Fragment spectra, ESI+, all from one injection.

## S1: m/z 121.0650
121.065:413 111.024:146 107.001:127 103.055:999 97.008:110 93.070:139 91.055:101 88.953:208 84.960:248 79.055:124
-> Ion formula C8H9O+; adduct and structure open. Confidence 1.00. Retention 11.8 min.
Annotated peaks: 79.055: C6H7+ (C2H2O lost); 91.055: C7H7+ (CH2O lost); 93.070: C7H9+ (CO lost); 103.055: C8H7+ (H2O lost); 121.065: precursor

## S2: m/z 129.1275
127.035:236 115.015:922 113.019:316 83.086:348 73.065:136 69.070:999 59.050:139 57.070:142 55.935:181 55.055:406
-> Likely formula C8H16O ([M+H]+, ion C8H17O+). Confidence 0.95. Retention 13.1 min.
Annotated peaks: 55.055: C4H7+ (C4H10O lost); 57.070: C4H9+ (C4H8O lost); 59.050: C3H7O+ (C5H10 lost); 69.070: C5H9+ (C3H8O lost); 73.065: C4H9O+ (C4H8 lost); 83.086: C6H11+ (C2H6O lost)
Structure candidates for C8H16O [M+H]+, most likely first: 1-Octen-3-ol, C=CC(O)CCCCC (0.44); not listed (0.56)

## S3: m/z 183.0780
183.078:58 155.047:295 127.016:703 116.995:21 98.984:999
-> C6H15O4P, seen as [M+H]+; assigned to Triethyl phosphate, CCOP(=O)(OCC)OCC. Confidence 0.98. Retention 13.4 min.
Annotated peaks: 98.984: H4O4P+ (C6H12 lost); 127.016: C2H8O4P+ (C4H8 lost); 155.047: C4H12O4P+ (C2H4 lost); 183.078: precursor
Structure candidates for C6H15O4P [M+H]+, most likely first: Triethyl phosphate, CCOP(=O)(OCC)OCC (0.98); not listed (0.02)

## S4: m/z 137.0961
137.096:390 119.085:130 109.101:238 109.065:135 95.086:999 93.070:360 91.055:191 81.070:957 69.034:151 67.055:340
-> Ion formula C9H13O+; adduct and structure open. Confidence 1.00. Retention 13.5 min.
Annotated peaks: 67.055: C5H7+ (C4H6O lost); 69.034: C4H5O+ (C5H8 lost); 81.070: C6H9+ (C3H4O lost); 91.055: C7H7+ (C2H6O lost); 93.070: C7H9+ (C2H4O lost); 95.086: C7H11+ (C2H2O lost); 109.065: C7H9O+ (C2H4 lost); 109.101: C8H13+ (CO lost); 119.085: C9H11+ (H2O lost); 137.096: precursor
Structure candidates for C9H12O [M+H]+, most likely first: 4-Ethyl-2-methylphenol, CCc1ccc(O)c(C)c1 (0.05); 2-Ethyl-6-methylphenol, CCc1cccc(C)c1O (0.04); Cc1ccc(C(C)O)cc1 (0.04); 2-Ethyl-4-methylphenol, CCc1cc(C)ccc1O (0.03); not listed (0.84)

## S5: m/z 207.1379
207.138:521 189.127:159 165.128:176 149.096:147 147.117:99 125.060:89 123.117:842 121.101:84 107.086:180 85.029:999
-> Ion formula C13H19O2+; adduct and structure open. Confidence 1.00. Retention 15.9 min.
Annotated peaks: 85.029: C4H5O2+; 107.086: C8H11+; 121.101: C9H13+ (C4H6O2 lost); 123.117: C9H15+ (C4H4O2 lost); 125.060: C7H9O2+ (C6H10 lost); 147.117: C11H15+ (C2H4O2 lost); 149.096: C10H13O+ (C3H6O lost); 165.128: C11H17O+ (C2H2O lost); 189.127: C13H17O+ (H2O lost); 207.138: precursor

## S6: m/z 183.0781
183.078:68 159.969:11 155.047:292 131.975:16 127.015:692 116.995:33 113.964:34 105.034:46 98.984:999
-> C6H15O4P, seen as [M+H]+; assigned to Triethyl phosphate, CCOP(=O)(OCC)OCC. Confidence 0.98. Retention 13.5 min.
Annotated peaks: 98.984: H4O4P+ (C6H12 lost); 127.015: C2H8O4P+ (C4H8 lost); 155.047: C4H12O4P+ (C2H4 lost); 183.078: precursor
Structure candidates for C6H15O4P [M+H]+, most likely first: Triethyl phosphate, CCOP(=O)(OCC)OCC (0.98); not listed (0.02)

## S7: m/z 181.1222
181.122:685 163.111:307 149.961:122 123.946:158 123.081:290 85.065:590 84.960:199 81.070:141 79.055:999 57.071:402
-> Ion formula C11H17O2+; adduct and structure open. Confidence 0.94. Retention 15.1 min.
Annotated peaks: 57.071: C4H9+; 79.055: C6H7+; 81.070: C6H9+; 85.065: C5H9O+ (C6H8O lost); 123.081: C8H11O+ (C3H6O lost); 163.111: C11H15O+ (H2O lost); 181.122: precursor

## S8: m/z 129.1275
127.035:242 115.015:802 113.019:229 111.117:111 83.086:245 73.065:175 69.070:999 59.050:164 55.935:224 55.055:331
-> Likely formula C8H16O ([M+H]+, ion C8H17O+). Confidence 0.94. Retention 11.7 min.
Annotated peaks: 55.055: C4H7+ (C4H10O lost); 59.050: C3H7O+ (C5H10 lost); 69.070: C5H9+ (C3H8O lost); 73.065: C4H9O+ (C4H8 lost); 83.086: C6H11+ (C2H6O lost); 111.117: C8H15+ (H2O lost)
Structure candidates for C8H16O [M+H]+, most likely first: 1-Octen-3-ol, C=CC(O)CCCCC (0.44); not listed (0.56)

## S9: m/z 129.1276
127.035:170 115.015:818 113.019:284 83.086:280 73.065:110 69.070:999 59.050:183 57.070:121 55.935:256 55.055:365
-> Likely formula C8H16O ([M+H]+, ion C8H17O+). Confidence 0.95. Retention 12.0 min.
Annotated peaks: 55.055: C4H7+ (C4H10O lost); 57.070: C4H9+ (C4H8O lost); 59.050: C3H7O+ (C5H10 lost); 69.070: C5H9+ (C3H8O lost); 73.065: C4H9O+ (C4H8 lost); 83.086: C6H11+ (C2H6O lost)
Structure candidates for C8H16O [M+H]+, most likely first: 1-Octen-3-ol, C=CC(O)CCCCC (0.44); not listed (0.56)

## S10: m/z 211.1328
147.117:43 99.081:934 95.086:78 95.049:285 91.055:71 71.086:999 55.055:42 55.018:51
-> Ion formula C12H19O3+; adduct and structure open. Confidence 1.00. Retention 17.3 min.
Annotated peaks: 55.018: C3H3O+; 55.055: C4H7+; 71.086: C5H11+; 91.055: C7H7+; 95.049: C6H7O+; 95.086: C7H11+; 99.081: C6H11O+; 147.117: C11H15+ (CH2O2 + H2O lost)

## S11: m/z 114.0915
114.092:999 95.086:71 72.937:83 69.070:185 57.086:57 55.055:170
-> Ion formula C6H12NO+; adduct and structure open. Confidence 1.00. Retention 16.2 min.
Annotated peaks: 55.055: C4H7+ (C2H5NO lost); 69.070: C5H9+ (CH3NO lost); 114.092: precursor

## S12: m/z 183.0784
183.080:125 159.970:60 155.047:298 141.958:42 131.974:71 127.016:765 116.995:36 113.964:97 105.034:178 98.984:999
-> C6H15O4P, seen as [M+H]+; assigned to Triethyl phosphate, CCOP(=O)(OCC)OCC. Confidence 0.96. Retention 13.6 min.
Annotated peaks: 98.984: H4O4P+ (C6H12 lost); 127.016: C2H8O4P+ (C4H8 lost); 155.047: C4H12O4P+ (C2H4 lost); 183.080: precursor
Structure candidates for C6H15O4P [M+H]+, most likely first: Triethyl phosphate, CCOP(=O)(OCC)OCC (0.96); not listed (0.04)

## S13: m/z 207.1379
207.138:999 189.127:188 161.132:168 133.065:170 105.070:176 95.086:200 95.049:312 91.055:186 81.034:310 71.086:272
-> Ion formula C13H19O2+; adduct and structure open. Confidence 1.00. Retention 16.9 min.
Annotated peaks: 71.086: C5H11+; 81.034: C5H5O+; 91.055: C7H7+; 95.049: C6H7O+; 95.086: C7H11+; 105.070: C8H9+; 133.065: C9H9O+ (C4H10O lost); 161.132: C12H17+ (CH2O2 lost); 189.127: C13H17O+ (H2O lost); 207.138: precursor

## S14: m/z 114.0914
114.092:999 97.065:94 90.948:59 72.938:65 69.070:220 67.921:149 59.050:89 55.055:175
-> Ion formula C6H12NO+; adduct and structure open. Confidence 1.00. Retention 17.0 min.
Annotated peaks: 55.055: C4H7+ (C2H5NO lost); 59.050: C3H7O+ (C3H5N lost); 69.070: C5H9+ (CH3NO lost); 97.065: C6H9O+ (NH3 lost); 114.092: precursor

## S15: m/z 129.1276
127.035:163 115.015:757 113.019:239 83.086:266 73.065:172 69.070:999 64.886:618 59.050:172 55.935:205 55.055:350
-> Likely formula C8H16O ([M+H]+, ion C8H17O+). Confidence 0.92. Retention 12.2 min.
Annotated peaks: 55.055: C4H7+ (C4H10O lost); 59.050: C3H7O+ (C5H10 lost); 69.070: C5H9+ (C3H8O lost); 73.065: C4H9O+ (C4H8 lost); 83.086: C6H11+ (C2H6O lost)
Structure candidates for C8H16O [M+H]+, most likely first: 1-Octen-3-ol, C=CC(O)CCCCC (0.44); not listed (0.56)

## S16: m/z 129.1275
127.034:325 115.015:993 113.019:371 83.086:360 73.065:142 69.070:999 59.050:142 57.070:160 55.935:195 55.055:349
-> Likely formula C8H16O ([M+H]+, ion C8H17O+). Confidence 0.95. Retention 12.8 min.
Annotated peaks: 55.055: C4H7+ (C4H10O lost); 57.070: C4H9+ (C4H8O lost); 59.050: C3H7O+ (C5H10 lost); 69.070: C5H9+ (C3H8O lost); 73.065: C4H9O+ (C4H8 lost); 83.086: C6H11+ (C2H6O lost)
Structure candidates for C8H16O [M+H]+, most likely first: 1-Octen-3-ol, C=CC(O)CCCCC (0.44); not listed (0.56)

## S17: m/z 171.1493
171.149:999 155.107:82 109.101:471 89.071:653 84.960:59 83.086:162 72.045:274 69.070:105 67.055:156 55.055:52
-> Likely formula C9H18N2O ([M+H]+, ion C9H19N2O+). Confidence 0.95. Retention 11.7 min.
Annotated peaks: 55.055: C4H7+; 67.055: C5H7+; 69.070: C5H9+; 72.045: C3H6NO+ (C6H13N lost); 83.086: C6H11+ (C3H8N2O lost); 89.071: C3H9N2O+ (C6H10 lost); 109.101: C8H13+ (CH6N2O lost); 171.149: precursor

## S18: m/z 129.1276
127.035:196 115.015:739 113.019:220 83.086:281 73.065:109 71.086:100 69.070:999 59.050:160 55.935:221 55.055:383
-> Likely formula C8H16O ([M+H]+, ion C8H17O+). Confidence 0.94. Retention 11.8 min.
Annotated peaks: 55.055: C4H7+ (C4H10O lost); 59.050: C3H7O+ (C5H10 lost); 69.070: C5H9+ (C3H8O lost); 71.086: C5H11+ (C3H6O lost); 73.065: C4H9O+ (C4H8 lost); 83.086: C6H11+ (C2H6O lost)
Structure candidates for C8H16O [M+H]+, most likely first: 1-Octen-3-ol, C=CC(O)CCCCC (0.44); not listed (0.56)

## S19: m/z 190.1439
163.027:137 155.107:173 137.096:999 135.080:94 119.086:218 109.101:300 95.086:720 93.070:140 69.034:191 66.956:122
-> Likely formula C9H16O3 ([M+NH4]+, ion C9H20NO3+). Confidence 0.94. Retention 13.6 min.
Annotated peaks: 69.034: C4H5O+; 93.070: C7H9+ (C2H11NO3 lost); 95.086: C7H11+ (C2H9NO3 lost); 109.101: C8H13+ (CH7NO3 lost); 119.086: C9H11+ (H9NO3 lost); 137.096: C9H13O+ (2 H2O + NH3 lost); 155.107: C9H15O2+ (H2O + NH3 lost)

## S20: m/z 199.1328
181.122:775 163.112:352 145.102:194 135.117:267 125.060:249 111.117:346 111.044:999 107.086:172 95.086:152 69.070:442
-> Likely formula C11H18O3 ([M+H]+, ion C11H19O3+). Confidence 0.93. Retention 16.8 min.
Annotated peaks: 69.070: C5H9+; 95.086: C7H11+; 107.086: C8H11+ (C3H8O3 lost); 111.044: C6H7O2+ (C5H12O lost); 111.117: C8H15+ (C3H4O3 lost); 125.060: C7H9O2+ (C4H10O lost); 135.117: C10H15+ (CH2O2 + H2O lost); 145.102: C11H13+ (3 H2O lost); 163.112: C11H15O+ (2 H2O lost); 181.122: C11H17O2+ (H2O lost)

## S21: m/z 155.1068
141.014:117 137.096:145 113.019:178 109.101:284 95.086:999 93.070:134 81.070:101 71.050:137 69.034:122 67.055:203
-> Likely formula C9H14O2 ([M+H]+, ion C9H15O2+). Confidence 0.76. Retention 13.7 min.
Annotated peaks: 67.055: C5H7+ (C4H8O2 lost); 69.034: C4H5O+ (C5H10O lost); 71.050: C4H7O+ (C5H8O lost); 81.070: C6H9+ (C3H6O2 lost); 93.070: C7H9+ (C2H6O2 lost); 95.086: C7H11+ (C2H4O2 lost); 109.101: C8H13+ (CH2O2 lost); 137.096: C9H13O+ (H2O lost)
Structure candidates for C9H14O2 [M+H]+, most likely first: 5-pentyl-3H-furan-2-one, CCCCCC1=CCC(=O)O1 (0.12); not listed (0.88)

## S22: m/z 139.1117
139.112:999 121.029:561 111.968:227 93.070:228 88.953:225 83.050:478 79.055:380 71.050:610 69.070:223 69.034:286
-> Ion formula C9H15O+; adduct and structure open. Confidence 1.00. Retention 16.7 min.
Annotated peaks: 69.034: C4H5O+ (C5H10 lost); 69.070: C5H9+ (C4H6O lost); 71.050: C4H7O+ (C5H8 lost); 79.055: C6H7+ (C3H8O lost); 83.050: C5H7O+ (C4H8 lost); 93.070: C7H9+ (C2H6O lost); 139.112: precursor

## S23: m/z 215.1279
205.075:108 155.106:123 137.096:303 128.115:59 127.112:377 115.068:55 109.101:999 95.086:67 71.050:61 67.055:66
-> Likely formula C11H18O4 ([M+H]+, ion C11H19O4+). Confidence 0.94. Retention 14.3 min.
Annotated peaks: 67.055: C5H7+; 71.050: C4H7O+; 95.086: C7H11+; 109.101: C8H13+; 127.112: C8H15O+ (C3H4O3 lost); 137.096: C9H13O+ (C2H6O3 lost); 155.106: C9H15O2+ (C2H4O2 lost)

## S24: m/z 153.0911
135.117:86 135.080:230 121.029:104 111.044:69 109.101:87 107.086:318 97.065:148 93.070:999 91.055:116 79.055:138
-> Ion formula C9H13O2+; adduct and structure open. Confidence 1.00. Retention 12.7 min.
Annotated peaks: 79.055: C6H7+ (C3H6O2 lost); 91.055: C7H7+ (C2H6O2 lost); 93.070: C7H9+ (C2H4O2 lost); 97.065: C6H9O+ (C3H4O lost); 107.086: C8H11+ (CH2O2 lost); 109.101: C8H13+ (CO2 lost); 111.044: C6H7O2+ (C3H6 lost); 135.080: C9H11O+ (H2O lost)

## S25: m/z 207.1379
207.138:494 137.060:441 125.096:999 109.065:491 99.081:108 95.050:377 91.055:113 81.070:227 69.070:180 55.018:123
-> Ion formula C13H19O2+; adduct and structure open. Confidence 0.99. Retention 17.2 min.
Annotated peaks: 55.018: C3H3O+; 69.070: C5H9+; 81.070: C6H9+; 91.055: C7H7+; 95.050: C6H7O+; 99.081: C6H11O+; 109.065: C7H9O+ (C6H10O lost); 125.096: C8H13O+ (C5H6O lost); 137.060: C8H9O2+ (C5H10 lost); 207.138: precursor

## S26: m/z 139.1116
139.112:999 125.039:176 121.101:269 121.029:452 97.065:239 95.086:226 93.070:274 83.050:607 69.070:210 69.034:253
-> Ion formula C9H15O+; adduct and structure open. Confidence 1.00. Retention 16.5 min.
Annotated peaks: 69.034: C4H5O+ (C5H10 lost); 69.070: C5H9+ (C4H6O lost); 83.050: C5H7O+ (C4H8 lost); 93.070: C7H9+ (C2H6O lost); 95.086: C7H11+ (C2H4O lost); 97.065: C6H9O+ (C3H6 lost); 121.101: C9H13+ (H2O lost); 139.112: precursor

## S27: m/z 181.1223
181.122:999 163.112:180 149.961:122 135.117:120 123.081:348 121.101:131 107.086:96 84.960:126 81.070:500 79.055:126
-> Ion formula C11H17O2+; adduct and structure open. Confidence 1.00. Retention 15.4 min.
Annotated peaks: 79.055: C6H7+; 81.070: C6H9+; 107.086: C8H11+ (C3H6O2 lost); 121.101: C9H13+ (C2H4O2 lost); 123.081: C8H11O+ (C3H6O lost); 135.117: C10H15+ (CH2O2 lost); 163.112: C11H15O+ (H2O lost); 181.122: precursor

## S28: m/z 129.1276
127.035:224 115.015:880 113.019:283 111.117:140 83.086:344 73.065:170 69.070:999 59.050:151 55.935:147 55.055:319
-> Likely formula C8H16O ([M+H]+, ion C8H17O+). Confidence 0.95. Retention 12.3 min.
Annotated peaks: 55.055: C4H7+ (C4H10O lost); 59.050: C3H7O+ (C5H10 lost); 69.070: C5H9+ (C3H8O lost); 73.065: C4H9O+ (C4H8 lost); 83.086: C6H11+ (C2H6O lost); 111.117: C8H15+ (H2O lost)
Structure candidates for C8H16O [M+H]+, most likely first: 1-Octen-3-ol, C=CC(O)CCCCC (0.44); not listed (0.56)

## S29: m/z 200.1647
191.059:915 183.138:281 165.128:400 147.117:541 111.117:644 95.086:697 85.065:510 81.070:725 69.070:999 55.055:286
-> Ion formula C11H22NO2+; adduct and structure open. Confidence 0.98. Retention 15.1 min.
Annotated peaks: 55.055: C4H7+; 69.070: C5H9+; 81.070: C6H9+; 85.065: C5H9O+; 95.086: C7H11+; 111.117: C8H15+ (C3H7NO2 lost); 147.117: C11H15+ (2 H2O + NH3 lost); 165.128: C11H17O+ (H2O + NH3 lost); 183.138: C11H19O2+ (NH3 lost)

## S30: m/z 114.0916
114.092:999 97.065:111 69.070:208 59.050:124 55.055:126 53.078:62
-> Ion formula C6H12NO+; adduct and structure open. Confidence 1.00. Retention 17.3 min.
Annotated peaks: 55.055: C4H7+ (C2H5NO lost); 59.050: C3H7O+ (C3H5N lost); 69.070: C5H9+ (CH3NO lost); 97.065: C6H9O+ (NH3 lost); 114.092: precursor

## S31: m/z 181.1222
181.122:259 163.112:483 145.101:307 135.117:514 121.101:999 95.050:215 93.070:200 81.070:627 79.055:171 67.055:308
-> Ion formula C11H17O2+; adduct and structure open. Confidence 1.00. Retention 15.6 min.
Annotated peaks: 67.055: C5H7+; 79.055: C6H7+; 81.070: C6H9+; 93.070: C7H9+ (C4H8O2 lost); 95.050: C6H7O+ (C5H10O lost); 121.101: C9H13+ (C2H4O2 lost); 135.117: C10H15+ (CH2O2 lost); 145.101: C11H13+ (2 H2O lost); 163.112: C11H15O+ (H2O lost); 181.122: precursor

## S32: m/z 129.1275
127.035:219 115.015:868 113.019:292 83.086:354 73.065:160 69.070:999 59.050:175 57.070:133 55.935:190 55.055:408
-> Likely formula C8H16O ([M+H]+, ion C8H17O+). Confidence 0.94. Retention 12.9 min.
Annotated peaks: 55.055: C4H7+ (C4H10O lost); 57.070: C4H9+ (C4H8O lost); 59.050: C3H7O+ (C5H10 lost); 69.070: C5H9+ (C3H8O lost); 73.065: C4H9O+ (C4H8 lost); 83.086: C6H11+ (C2H6O lost)
Structure candidates for C8H16O [M+H]+, most likely first: 1-Octen-3-ol, C=CC(O)CCCCC (0.44); not listed (0.56)

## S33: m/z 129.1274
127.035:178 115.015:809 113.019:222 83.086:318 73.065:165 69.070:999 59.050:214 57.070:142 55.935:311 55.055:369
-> Likely formula C8H16O ([M+H]+, ion C8H17O+). Confidence 0.93. Retention 11.6 min.
Annotated peaks: 55.055: C4H7+ (C4H10O lost); 57.070: C4H9+ (C4H8O lost); 59.050: C3H7O+ (C5H10 lost); 69.070: C5H9+ (C3H8O lost); 73.065: C4H9O+ (C4H8 lost); 83.086: C6H11+ (C2H6O lost)
Structure candidates for C8H16O [M+H]+, most likely first: 1-Octen-3-ol, C=CC(O)CCCCC (0.44); not listed (0.56)

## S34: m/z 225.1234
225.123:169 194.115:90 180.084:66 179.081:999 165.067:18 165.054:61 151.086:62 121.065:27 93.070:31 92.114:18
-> Likely formula C11H16N2O3 ([M+H]+, ion C11H17N2O3+). Confidence 0.93. Retention 11.7 min.
Annotated peaks: 151.086: C8H11N2O+ (C3H6O2 lost); 165.054: C9H9O3+ (C2H8N2 lost); 179.081: C9H11N2O2+ (C2H6O lost); 225.123: precursor

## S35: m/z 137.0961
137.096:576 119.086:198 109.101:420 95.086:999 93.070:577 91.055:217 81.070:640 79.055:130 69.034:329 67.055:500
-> Ion formula C9H13O+; adduct and structure open. Confidence 1.00. Retention 13.4 min.
Annotated peaks: 67.055: C5H7+ (C4H6O lost); 69.034: C4H5O+ (C5H8 lost); 79.055: C6H7+ (C3H6O lost); 81.070: C6H9+ (C3H4O lost); 91.055: C7H7+ (C2H6O lost); 93.070: C7H9+ (C2H4O lost); 95.086: C7H11+ (C2H2O lost); 109.101: C8H13+ (CO lost); 119.086: C9H11+ (H2O lost); 137.096: precursor

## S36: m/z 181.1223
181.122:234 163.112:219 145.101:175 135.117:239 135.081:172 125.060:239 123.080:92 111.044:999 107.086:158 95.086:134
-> Ion formula C11H17O2+; adduct and structure open. Confidence 1.00. Retention 16.7 min.
Annotated peaks: 95.086: C7H11+ (C4H6O2 lost); 107.086: C8H11+ (C3H6O2 lost); 111.044: C6H7O2+ (C5H10 lost); 123.080: C8H11O+ (C3H6O lost); 125.060: C7H9O2+ (C4H8 lost); 135.081: C9H11O+ (C2H6O lost); 135.117: C10H15+ (CH2O2 lost); 145.101: C11H13+ (2 H2O lost); 163.112: C11H15O+ (H2O lost); 181.122: precursor

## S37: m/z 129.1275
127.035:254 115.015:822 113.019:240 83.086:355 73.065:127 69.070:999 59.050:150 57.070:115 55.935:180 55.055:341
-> Likely formula C8H16O ([M+H]+, ion C8H17O+). Confidence 0.94. Retention 12.5 min.
Annotated peaks: 55.055: C4H7+ (C4H10O lost); 57.070: C4H9+ (C4H8O lost); 59.050: C3H7O+ (C5H10 lost); 69.070: C5H9+ (C3H8O lost); 73.065: C4H9O+ (C4H8 lost); 83.086: C6H11+ (C2H6O lost)
Structure candidates for C8H16O [M+H]+, most likely first: 1-Octen-3-ol, C=CC(O)CCCCC (0.44); not listed (0.56)

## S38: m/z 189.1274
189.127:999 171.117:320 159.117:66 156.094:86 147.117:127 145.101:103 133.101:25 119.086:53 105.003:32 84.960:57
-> Ion formula C13H17O+; adduct and structure open. Confidence 1.00. Retention 15.8 min.
Annotated peaks: 119.086: C9H11+ (C4H6O lost); 133.101: C10H13+ (C3H4O lost); 145.101: C11H13+ (C2H4O lost); 147.117: C11H15+ (C2H2O lost); 156.094: C12H12+•; 159.117: C12H15+ (CH2O lost); 171.117: C13H15+ (H2O lost); 189.127: precursor

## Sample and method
Species: Pavona decussata
MS platform: ThermoTM Q-ExactiveTM mass spectrometer
Preparation in this study: Coral metabolite extracts analysed by UPLC coupled to quadrupole-Orbitrap mass spectrometry (Q Exactive).
Material: coral
Dataset: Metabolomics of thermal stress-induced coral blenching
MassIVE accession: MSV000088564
